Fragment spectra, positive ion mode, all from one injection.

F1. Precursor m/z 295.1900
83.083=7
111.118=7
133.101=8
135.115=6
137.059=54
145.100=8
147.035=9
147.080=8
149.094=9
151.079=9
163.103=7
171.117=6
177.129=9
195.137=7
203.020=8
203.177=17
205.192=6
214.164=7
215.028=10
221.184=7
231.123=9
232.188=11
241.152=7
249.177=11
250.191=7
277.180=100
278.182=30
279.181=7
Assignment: The ion is C17H27O4+. It comes off at 4.7 min.
Fragment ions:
- m/z 277.180 C17H25O3+
- m/z 195.137 C12H19O2+
- m/z 147.080 C10H11O+
- m/z 137.059 C8H9O2+
- m/z 133.101 C10H13+

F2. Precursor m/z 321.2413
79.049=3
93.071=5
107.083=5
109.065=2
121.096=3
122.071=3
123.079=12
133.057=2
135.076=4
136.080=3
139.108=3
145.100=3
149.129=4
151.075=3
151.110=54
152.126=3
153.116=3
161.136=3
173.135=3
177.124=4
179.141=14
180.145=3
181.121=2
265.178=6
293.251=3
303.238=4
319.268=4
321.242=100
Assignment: The ion is C20H33O3+. It comes off at 6.0 min.
Fragment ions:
- m/z 321.242 C20H33O3+ (precursor)
- m/z 265.178 C16H25O3+
- m/z 181.121 C11H17O2+
- m/z 151.110 C10H15O+
- m/z 151.075 C9H11O2+
- m/z 109.065 C7H9O+
- m/z 93.071 C7H9+

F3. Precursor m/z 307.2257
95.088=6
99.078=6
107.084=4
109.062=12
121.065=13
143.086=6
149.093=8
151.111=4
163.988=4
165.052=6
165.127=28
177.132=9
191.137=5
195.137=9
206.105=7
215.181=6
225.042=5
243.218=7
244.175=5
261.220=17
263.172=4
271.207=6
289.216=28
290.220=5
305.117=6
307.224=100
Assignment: The ion is C19H31O3+. It comes off at 5.7 min.
Fragment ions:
- m/z 307.224 C19H31O3+ (precursor)
- m/z 289.216 C19H29O2+
- m/z 271.207 C19H27O+
- m/z 261.220 C18H29O+
- m/z 195.137 C12H19O2+
- m/z 165.127 C11H17O+
- m/z 151.111 C10H15O+
- m/z 143.086 C11H11+
- m/z 121.065 C8H9O+

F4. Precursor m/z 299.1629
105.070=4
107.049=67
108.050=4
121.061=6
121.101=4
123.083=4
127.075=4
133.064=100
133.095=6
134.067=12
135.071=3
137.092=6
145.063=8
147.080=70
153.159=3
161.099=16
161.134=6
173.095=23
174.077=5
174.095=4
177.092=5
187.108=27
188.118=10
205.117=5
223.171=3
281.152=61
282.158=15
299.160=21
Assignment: The ion is C19H23O3+. It comes off at 4.7 min.
Fragment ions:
- m/z 299.160 C19H23O3+ (precursor)
- m/z 281.152 C19H21O2+
- m/z 177.092 C11H13O2+
- m/z 173.095 C12H13O+
- m/z 147.080 C10H11O+
- m/z 133.064 C9H9O+
- m/z 107.049 C7H7O+

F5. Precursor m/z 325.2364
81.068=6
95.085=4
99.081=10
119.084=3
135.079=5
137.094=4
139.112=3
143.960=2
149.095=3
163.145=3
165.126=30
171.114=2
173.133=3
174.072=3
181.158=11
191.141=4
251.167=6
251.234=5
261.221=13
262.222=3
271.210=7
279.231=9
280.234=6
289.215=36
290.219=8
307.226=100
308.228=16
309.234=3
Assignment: Likely formula C19H32O4 ([M+H]+, ion C19H33O4+). It comes off at 5.7 min.
Fragment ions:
- m/z 307.226 C19H31O3+
- m/z 289.215 C19H29O2+
- m/z 279.231 C18H31O2+
- m/z 261.221 C18H29O+
- m/z 181.158 C12H21O+
- m/z 165.126 C11H17O+
- m/z 135.079 C9H11O+
- m/z 99.081 C6H11O+

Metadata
Organism: Homo sapiens
Acquired on: maXis impact HD
Study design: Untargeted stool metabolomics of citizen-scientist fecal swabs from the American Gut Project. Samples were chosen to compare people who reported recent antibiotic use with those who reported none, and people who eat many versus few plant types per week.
Extract: 90% ethanol-water
Material: stool (fecal swab)
Method: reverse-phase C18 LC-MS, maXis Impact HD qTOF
Dataset: American Gut Phase 1 - Metabolomics
